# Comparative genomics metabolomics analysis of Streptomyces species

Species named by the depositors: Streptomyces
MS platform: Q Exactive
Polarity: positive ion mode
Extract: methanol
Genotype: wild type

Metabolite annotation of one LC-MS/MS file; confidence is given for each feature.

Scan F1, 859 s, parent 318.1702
1. 81.0705; 2
2. 108.0812; 22 <C7H10N+>
3. 119.0497; 1
4. 136.0760; 5 <C8H10NO+>
5. 138.0188; 3
6. 152.0345; 6 <C7H6NO3+>
7. 156.0289; 1
8. 170.0449; 2
9. 204.0642; 3
10. 222.0763; 100 <C11H12NO4+ (C7H12 lost)>
11. 240.0867; 61
12. 248.1285; 2
13. 300.1594; 1
14. 318.1698; 13 <C18H24NO4+ precursor>
Result: Composition C18H24NO4+; not identified further.

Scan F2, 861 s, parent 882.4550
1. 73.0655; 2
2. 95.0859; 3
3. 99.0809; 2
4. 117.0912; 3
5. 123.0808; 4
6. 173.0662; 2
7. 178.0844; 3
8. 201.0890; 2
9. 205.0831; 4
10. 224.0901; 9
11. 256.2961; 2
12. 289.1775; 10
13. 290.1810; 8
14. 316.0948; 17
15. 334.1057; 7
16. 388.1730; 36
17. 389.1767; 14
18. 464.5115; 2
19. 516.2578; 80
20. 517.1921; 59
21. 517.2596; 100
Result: Unassigned.

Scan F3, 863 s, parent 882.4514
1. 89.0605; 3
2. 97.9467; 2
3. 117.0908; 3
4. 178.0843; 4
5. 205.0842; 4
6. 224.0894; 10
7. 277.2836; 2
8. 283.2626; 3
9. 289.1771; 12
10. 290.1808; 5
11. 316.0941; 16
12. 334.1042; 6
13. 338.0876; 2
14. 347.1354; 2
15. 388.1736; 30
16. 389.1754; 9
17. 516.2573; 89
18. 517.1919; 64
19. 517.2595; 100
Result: Not annotated.

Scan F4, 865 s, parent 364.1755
1. 89.0603; 11 <C4H9O2+>
2. 93.0704; 19 <C7H9+>
3. 108.0812; 8 <C7H10N+>
4. 121.0651; 46 <C8H9O+>
5. 126.0552; 8 <C6H8NO2+>
6. 135.0805; 8 <C9H11O+>
7. 138.0186; 52 <C6H4NO3+>
8. 138.0551; 10 <C7H8NO2+>
9. 138.0914; 37 <C8H12NO+>
10. 151.0965; 8 <C6H15O4+>
11. 152.0342; 17 <C7H6NO3+>
12. 154.0499; 8 <C7H8NO3+>
13. 156.0292; 27 <C6H6NO4+>
14. 163.0754; 10 <C10H11O2+>
15. 170.0449; 100 <C7H8NO4+>
16. 180.0655; 12 <C9H10NO3+>
17. 204.0656; 13 <C11H10NO3+>
18. 222.0762; 29 <C11H12NO4+>
19. 230.1175; 20 <C14H16NO2+>
20. 232.0969; 15 <C13H14NO3+>
21. 242.1023; 24 <C11H16NO5+>
22. 248.1282; 74 <C14H18NO3+>
23. 250.0709; 14 <C12H12NO5+>
24. 252.0867; 18 <C12H14NO5+>
25. 270.0973; 18 <C12H16NO6+ (C7H10 lost)>
26. 318.1700; 10 <C18H24NO4+ (CH2O2 lost)>
27. 328.1541; 17 <C19H22NO4+ (2 H2O lost)>
28. 364.1751; 16 <C19H26NO6+ precursor>
Result: C19H26NO6+; most likely C19H25NO6 as [M+H]+. No structure assigned. Class: Fatty Acyls.
Possible structures for C19H25NO6 [M+H]+ (probability): CC=CC=CC=CC(O)=C1C(=O)C(CC(O)(C(=O)O)C(C)C)N(C)C1=O (in silico) (0.21); something else (0.79)

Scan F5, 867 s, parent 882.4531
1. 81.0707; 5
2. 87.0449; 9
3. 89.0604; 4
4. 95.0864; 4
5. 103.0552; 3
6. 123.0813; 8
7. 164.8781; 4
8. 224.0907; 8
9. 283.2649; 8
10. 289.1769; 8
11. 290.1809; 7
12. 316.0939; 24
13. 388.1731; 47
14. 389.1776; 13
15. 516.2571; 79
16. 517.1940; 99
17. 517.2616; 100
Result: Unassigned.

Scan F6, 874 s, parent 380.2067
1. 79.0549; 4 <C6H7+>
2. 81.0342; 7 <C5H5O+>
3. 88.0399; 19 <C3H6NO2+>
4. 89.0434; 3
5. 95.0861; 12 <C7H11+>
6. 97.0653; 50 <C6H9O+>
7. 112.0397; 16 <C5H6NO2+>
8. 123.0807; 17 <C8H11O+>
9. 124.0839; 4
10. 138.0187; 8 <C6H4NO3+>
11. 138.0914; 4 <C8H12NO+>
12. 152.0710; 6 <C8H10NO2+>
13. 154.0500; 100 <C7H8NO3+>
14. 156.0292; 4
15. 191.0706; 4 <C11H11O3+>
16. 198.1129; 8 <C10H16NO3+>
17. 202.1075; 5 <C9H16NO4+>
18. 216.1226; 7 <C10H18NO4+>
19. 217.1272; 9
20. 218.1287; 8
21. 226.1073; 11 <C11H16NO4+>
22. 232.0969; 12 <C13H14NO3+>
23. 240.1232; 69 <C12H18NO4+>
24. 242.1022; 6 <C11H16NO5+>
25. 250.1067; 5
26. 286.1287; 34 <C13H20NO6+ (C7H10 lost)>
27. 318.1702; 5 <C18H24NO4+ (C2H6O2 lost)>
28. 364.1744; 12
Result: C20H30NO6+; most likely C20H29NO6 as [M+H]+. No structure assigned.

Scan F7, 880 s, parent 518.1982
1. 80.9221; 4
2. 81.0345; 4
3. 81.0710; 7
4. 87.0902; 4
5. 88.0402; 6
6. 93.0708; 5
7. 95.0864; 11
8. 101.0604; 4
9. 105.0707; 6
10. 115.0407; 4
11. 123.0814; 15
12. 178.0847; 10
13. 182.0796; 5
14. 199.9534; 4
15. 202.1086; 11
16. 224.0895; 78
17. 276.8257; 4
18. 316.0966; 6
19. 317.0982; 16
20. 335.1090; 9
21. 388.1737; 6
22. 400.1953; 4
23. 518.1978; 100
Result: Unassigned.

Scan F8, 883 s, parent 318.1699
1. 108.0812; 22 <C7H10N+>
2. 136.0757; 5 <C8H10NO+>
3. 138.0188; 2
4. 152.0342; 6 <C7H6NO3+>
5. 156.0290; 1
6. 170.0451; 1
7. 194.0447; 1
8. 204.0650; 4
9. 222.0762; 100 <C11H12NO4+ (C7H12 lost)>
10. 240.0867; 56
11. 248.1279; 2
12. 318.1692; 13 <C18H24NO4+ precursor>
Result: Composition C18H24NO4+; not identified further.

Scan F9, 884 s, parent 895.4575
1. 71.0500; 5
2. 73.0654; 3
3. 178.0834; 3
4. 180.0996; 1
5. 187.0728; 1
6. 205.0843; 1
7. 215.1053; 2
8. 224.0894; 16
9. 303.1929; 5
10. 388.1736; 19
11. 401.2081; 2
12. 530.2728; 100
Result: Not annotated.

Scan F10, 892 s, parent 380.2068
1. 79.0549; 8 <C6H7+>
2. 81.0341; 14 <C5H5O+>
3. 88.0399; 28 <C3H6NO2+>
4. 95.0859; 22 <C7H11+>
5. 97.0653; 61 <C6H9O+>
6. 112.0397; 21 <C5H6NO2+>
7. 123.0807; 30 <C8H11O+>
8. 124.0842; 8
9. 138.0188; 16 <C6H4NO3+>
10. 138.0912; 7 <C8H12NO+>
11. 152.0707; 7 <C8H10NO2+>
12. 154.0501; 100 <C7H8NO3+>
13. 156.0292; 7 <C6H6NO4+>
14. 170.0447; 7 <C7H8NO4+>
15. 182.0815; 13 <C9H12NO3+>
16. 183.0920; 8
17. 184.0758; 19 <C12H10NO+>
18. 216.1234; 15 <C10H18NO4+>
19. 217.1277; 18
20. 218.1292; 16
21. 225.1395; 8
22. 226.1077; 12 <C11H16NO4+>
23. 232.0966; 26 <C13H14NO3+>
24. 240.1231; 69 <C12H18NO4+>
25. 242.1025; 10 <C11H16NO5+>
26. 286.1286; 34 <C13H20NO6+ (C7H10 lost)>
27. 318.1701; 10 <C18H24NO4+ (C2H6O2 lost)>
28. 364.1716; 27
Result: C20H30NO6+; most likely C20H29NO6 as [M+H]+. No structure assigned.

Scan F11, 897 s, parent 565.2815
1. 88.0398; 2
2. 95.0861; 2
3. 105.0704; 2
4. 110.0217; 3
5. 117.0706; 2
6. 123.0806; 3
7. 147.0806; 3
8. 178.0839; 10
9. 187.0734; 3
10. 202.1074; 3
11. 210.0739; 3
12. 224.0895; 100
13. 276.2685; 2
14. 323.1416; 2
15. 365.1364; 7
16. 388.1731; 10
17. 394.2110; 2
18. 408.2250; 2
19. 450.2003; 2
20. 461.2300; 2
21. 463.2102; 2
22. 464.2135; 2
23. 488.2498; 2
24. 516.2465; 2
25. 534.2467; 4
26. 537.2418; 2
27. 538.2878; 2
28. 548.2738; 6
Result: No confident match or formula.

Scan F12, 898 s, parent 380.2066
1. 81.0341; 12 <C5H5O+>
2. 88.0398; 23 <C3H6NO2+>
3. 95.0860; 19 <C7H11+>
4. 97.0653; 45 <C6H9O+>
5. 112.0397; 17 <C5H6NO2+>
6. 123.0805; 26 <C8H11O+>
7. 138.0190; 15 <C6H4NO3+>
8. 154.0499; 100 <C7H8NO3+>
9. 156.0297; 6 <C6H6NO4+>
10. 163.0759; 6 <C10H11O2+>
11. 182.0817; 12 <C9H12NO3+>
12. 183.0926; 10
13. 184.0762; 16 <C12H10NO+>
14. 198.1135; 9 <C10H16NO3+>
15. 216.1242; 10 <C10H18NO4+>
16. 217.1259; 12
17. 218.1298; 8
18. 226.1081; 11 <C11H16NO4+>
19. 232.0968; 18 <C13H14NO3+>
20. 240.1230; 58 <C12H18NO4+>
21. 242.1020; 12 <C11H16NO5+>
22. 244.1195; 6
23. 248.1287; 7 <C14H18NO3+>
24. 250.1078; 6 <C13H16NO4+>
25. 286.1285; 32 <C13H20NO6+ (C7H10 lost)>
26. 307.1546; 8 <C17H23O5+ (C3H7NO lost)>
27. 318.1722; 8
28. 364.1719; 21
Result: C20H30NO6+; most likely C20H29NO6 as [M+H]+. No structure assigned.

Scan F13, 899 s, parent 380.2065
1. 81.0342; 11 <C5H5O+>
2. 88.0399; 28 <C3H6NO2+>
3. 93.0706; 6 <C7H9+>
4. 95.0861; 20 <C7H11+>
5. 97.0653; 48 <C6H9O+>
6. 112.0398; 18 <C5H6NO2+>
7. 123.0807; 29 <C8H11O+>
8. 138.0186; 14 <C6H4NO3+>
9. 138.0914; 7 <C8H12NO+>
10. 152.0708; 7 <C8H10NO2+>
11. 154.0499; 100 <C7H8NO3+>
12. 156.0290; 7 <C6H6NO4+>
13. 182.0816; 10 <C9H12NO3+>
14. 184.0758; 14 <C12H10NO+>
15. 198.1131; 10 <C10H16NO3+>
16. 202.1077; 8 <C9H16NO4+>
17. 216.1232; 10 <C10H18NO4+>
18. 217.1261; 13
19. 218.1292; 10
20. 226.1074; 9 <C11H16NO4+>
21. 232.0968; 25 <C13H14NO3+>
22. 240.1232; 76 <C12H18NO4+>
23. 242.1019; 11 <C11H16NO5+>
24. 286.1284; 34 <C13H20NO6+ (C7H10 lost)>
25. 307.1538; 6 <C17H23O5+ (C3H7NO lost)>
26. 318.1700; 10 <C18H24NO4+ (C2H6O2 lost)>
27. 341.1539; 7
28. 364.1732; 23
Result: C20H30NO6+; most likely C20H29NO6 as [M+H]+. No structure assigned.

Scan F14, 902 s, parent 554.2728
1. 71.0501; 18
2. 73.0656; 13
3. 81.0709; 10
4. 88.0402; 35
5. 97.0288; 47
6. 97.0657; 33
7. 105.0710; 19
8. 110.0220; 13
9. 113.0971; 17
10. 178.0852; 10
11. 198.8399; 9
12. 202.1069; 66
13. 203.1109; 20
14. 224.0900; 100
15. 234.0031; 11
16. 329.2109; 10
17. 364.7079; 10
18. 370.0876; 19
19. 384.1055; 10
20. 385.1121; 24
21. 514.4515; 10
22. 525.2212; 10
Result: No annotation.

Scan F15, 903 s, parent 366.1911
1. 81.0341; 14 <C5H5O+>
2. 81.0705; 4 <C6H9+>
3. 88.0399; 15 <C3H6NO2+>
4. 93.0704; 5 <C7H9+>
5. 95.0860; 20 <C7H11+>
6. 112.0396; 5 <C5H6NO2+>
7. 123.0806; 36 <C8H11O+>
8. 138.0186; 100 <C6H4NO3+>
9. 138.0914; 43 <C8H12NO+>
10. 140.0342; 4
11. 154.0499; 10 <C7H8NO3+>
12. 156.0291; 12 <C6H6NO4+>
13. 156.1021; 3
14. 165.0910; 3
15. 198.1126; 7 <C10H16NO3+>
16. 202.1074; 20 <C9H16NO4+>
17. 224.0915; 5 <C11H14NO4+>
18. 226.1076; 4
19. 234.0783; 3
20. 234.1124; 32 <C13H16NO3+>
21. 242.1022; 28 <C11H16NO5+>
22. 252.0866; 18 <C12H14NO5+>
23. 270.0971; 17 <C12H16NO6+ (C7H12 lost)>
24. 288.1077; 3
25. 320.1855; 26 <C18H26NO4+ (CH2O2 lost)>
26. 330.1695; 4 <C19H24NO4+ (2 H2O lost)>
27. 348.1806; 13 <C19H26NO5+ (H2O lost)>
28. 366.1910; 31 <C19H28NO6+ precursor>
Result: C19H28NO6+; most likely C19H27NO6 as [M+H]+. No structure assigned.
Possible structures for C19H27NO6 [M+H]+ (probability): Harzianic acid, CCCC=CC=CC(O)=C1C(=O)C(CC(O)(C(=O)O)C(C)C)N(C)C1=O (0.45); something else (0.55)

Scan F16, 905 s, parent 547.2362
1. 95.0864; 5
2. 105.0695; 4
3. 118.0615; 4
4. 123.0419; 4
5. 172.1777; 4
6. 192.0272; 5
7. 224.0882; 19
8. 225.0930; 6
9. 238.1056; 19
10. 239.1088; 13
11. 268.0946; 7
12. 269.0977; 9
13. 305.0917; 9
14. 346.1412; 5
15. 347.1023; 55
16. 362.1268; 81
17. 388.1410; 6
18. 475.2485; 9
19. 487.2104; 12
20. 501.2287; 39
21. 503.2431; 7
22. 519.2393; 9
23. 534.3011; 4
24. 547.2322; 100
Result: No confident match or formula.

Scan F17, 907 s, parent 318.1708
1. 80.0502; 4
2. 81.0703; 1
3. 88.9324; 1
4. 108.0812; 23 <C7H10N+>
5. 119.0501; 1
6. 122.1331; 1
7. 126.0557; 1
8. 136.0759; 4
9. 137.0276; 1
10. 138.0190; 2
11. 138.0921; 1
12. 152.0348; 6 <C7H6NO3+>
13. 170.0455; 2
14. 176.0345; 2
15. 194.0452; 19 <C9H8NO4+>
16. 204.0656; 3
17. 222.0435; 11
18. 222.0761; 100 <C11H12NO4+ (C7H12 lost)>
19. 240.0866; 55
20. 248.1280; 3
21. 300.1231; 4
22. 300.1566; 2
23. 318.1701; 12 <C18H24NO4+ precursor>
Result: Composition C18H24NO4+; not identified further.

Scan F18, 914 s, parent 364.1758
1. 81.0705; 6 <C6H9+>
2. 93.0704; 9 <C7H9+>
3. 108.0813; 8 <C7H10N+>
4. 121.0652; 14 <C8H9O+>
5. 126.0555; 7 <C6H8NO2+>
6. 138.0187; 36 <C6H4NO3+>
7. 138.0550; 9 <C7H8NO2+>
8. 138.0913; 24 <C8H12NO+>
9. 152.0344; 16 <C7H6NO3+>
10. 154.0498; 6 <C7H8NO3+>
11. 156.0292; 19 <C6H6NO4+>
12. 163.0754; 16 <C10H11O2+>
13. 170.0449; 100 <C7H8NO4+>
14. 180.0658; 11 <C9H10NO3+>
15. 204.0656; 18 <C11H10NO3+>
16. 220.1332; 5 <C13H18NO2+>
17. 222.0761; 33 <C11H12NO4+>
18. 230.1178; 18 <C14H16NO2+>
19. 232.0970; 37 <C13H14NO3+>
20. 242.1026; 18 <C11H16NO5+>
21. 248.1283; 68 <C14H18NO3+>
22. 250.0709; 15 <C12H12NO5+>
23. 252.0868; 10 <C12H14NO5+>
24. 270.0977; 10 <C12H16NO6+ (C7H10 lost)>
25. 318.1701; 13 <C18H24NO4+ (CH2O2 lost)>
26. 328.1546; 19 <C19H22NO4+ (2 H2O lost)>
27. 346.1653; 10 <C19H24NO5+ (H2O lost)>
28. 364.1749; 21 <C19H26NO6+ precursor>
Result: C19H26NO6+; most likely C19H25NO6 as [M+H]+. No structure assigned. Class: Fatty Acyls.
Possible structures for C19H25NO6 [M+H]+ (probability): CC=CC=CC=CC(O)=C1C(=O)C(CC(O)(C(=O)O)C(C)C)N(C)C1=O (in silico) (0.21); something else (0.79)

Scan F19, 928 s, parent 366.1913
1. 81.0341; 10 <C5H5O+>
2. 81.0705; 4
3. 88.0399; 3
4. 93.0704; 5 <C7H9+>
5. 95.0860; 18 <C7H11+>
6. 112.0396; 6 <C5H6NO2+>
7. 123.0807; 37 <C8H11O+>
8. 138.0186; 100 <C6H4NO3+>
9. 138.0914; 42 <C8H12NO+>
10. 140.0343; 7 <C6H6NO3+>
11. 154.0499; 12 <C7H8NO3+>
12. 156.0292; 22 <C6H6NO4+>
13. 198.1126; 11 <C10H16NO3+>
14. 202.1074; 5 <C9H16NO4+>
15. 216.1018; 3
16. 224.0915; 7 <C11H14NO4+>
17. 226.1074; 7 <C11H16NO4+>
18. 234.0790; 3
19. 234.1125; 48 <C13H16NO3+>
20. 242.1022; 37 <C11H16NO5+>
21. 244.1179; 3
22. 252.0866; 23 <C12H14NO5+>
23. 270.0972; 22 <C12H16NO6+ (C7H12 lost)>
24. 288.1078; 4
25. 320.1856; 42 <C18H26NO4+ (CH2O2 lost)>
26. 330.1697; 8 <C19H24NO4+ (2 H2O lost)>
27. 348.1807; 21 <C19H26NO5+ (H2O lost)>
28. 366.1911; 47 <C19H28NO6+ precursor>
Result: C19H28NO6+; most likely C19H27NO6 as [M+H]+. No structure assigned.
Possible structures for C19H27NO6 [M+H]+ (probability): Harzianic acid, CCCC=CC=CC(O)=C1C(=O)C(CC(O)(C(=O)O)C(C)C)N(C)C1=O (0.45); something else (0.55)

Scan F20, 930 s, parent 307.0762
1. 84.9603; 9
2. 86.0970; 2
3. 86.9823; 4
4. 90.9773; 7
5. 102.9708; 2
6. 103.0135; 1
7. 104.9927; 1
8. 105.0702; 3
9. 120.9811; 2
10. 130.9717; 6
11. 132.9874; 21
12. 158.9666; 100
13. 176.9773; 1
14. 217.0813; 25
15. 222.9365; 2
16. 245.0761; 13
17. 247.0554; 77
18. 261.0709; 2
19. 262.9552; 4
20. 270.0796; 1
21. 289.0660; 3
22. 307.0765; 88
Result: Unassigned.

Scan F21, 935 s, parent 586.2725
1. 70.0659; 100 <C4H8N+>
2. 84.0450; 10 <C4H6NO+>
3. 86.0970; 7 <C5H12N+>
4. 98.0608; 1
5. 102.0554; 13 <C4H8NO2+>
6. 127.0874; 2
7. 132.1021; 3
8. 144.0659; 2
9. 155.0817; 8 <C7H11N2O2+>
10. 187.0720; 1
11. 197.1283; 4 <C10H17N2O2+>
12. 225.1234; 2
13. 243.1340; 4 <C11H19N2O4+>
14. 245.1138; 1
15. 256.1284; 3
16. 269.1134; 27 <C12H17N2O5+>
17. 284.1245; 16 <C12H18N3O5+>
18. 301.1579; 2
19. 326.1350; 18 <C14H20N3O6+>
20. 415.2188; 3
21. 427.1851; 1
22. 455.1769; 5 <C19H27N4O9+>
Result: C25H40N5O11+; most likely C25H39N5O11 as [M+H]+. No structure assigned. Class: Carboxylic acids and derivatives.

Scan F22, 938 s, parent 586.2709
1. 70.0659; 100 <C4H8N+>
2. 72.0815; 1
3. 79.0315; 1
4. 84.0450; 9 <C4H6NO+>
5. 86.0973; 7 <C5H12N+>
6. 102.0554; 14 <C4H8NO2+>
7. 105.0707; 2
8. 116.0708; 2
9. 127.0869; 3
10. 132.1022; 2
11. 144.0658; 3
12. 155.0816; 8 <C7H11N2O2+>
13. 182.0832; 2
14. 188.0013; 1
15. 197.1284; 5 <C10H17N2O2+>
16. 202.1043; 1
17. 225.1220; 2
18. 243.1348; 5 <C11H19N2O4+>
19. 245.1143; 2
20. 256.1299; 4 <C11H18N3O4+>
21. 269.1133; 26 <C12H17N2O5+>
22. 284.1243; 14 <C12H18N3O5+>
23. 326.1347; 19 <C14H20N3O6+>
24. 400.8840; 2
25. 415.2188; 4
26. 417.9412; 2
27. 455.1758; 7
Result: C25H40N5O11+; most likely C25H39N5O11 as [M+H]+. No structure assigned. Class: Carboxylic acids and derivatives.
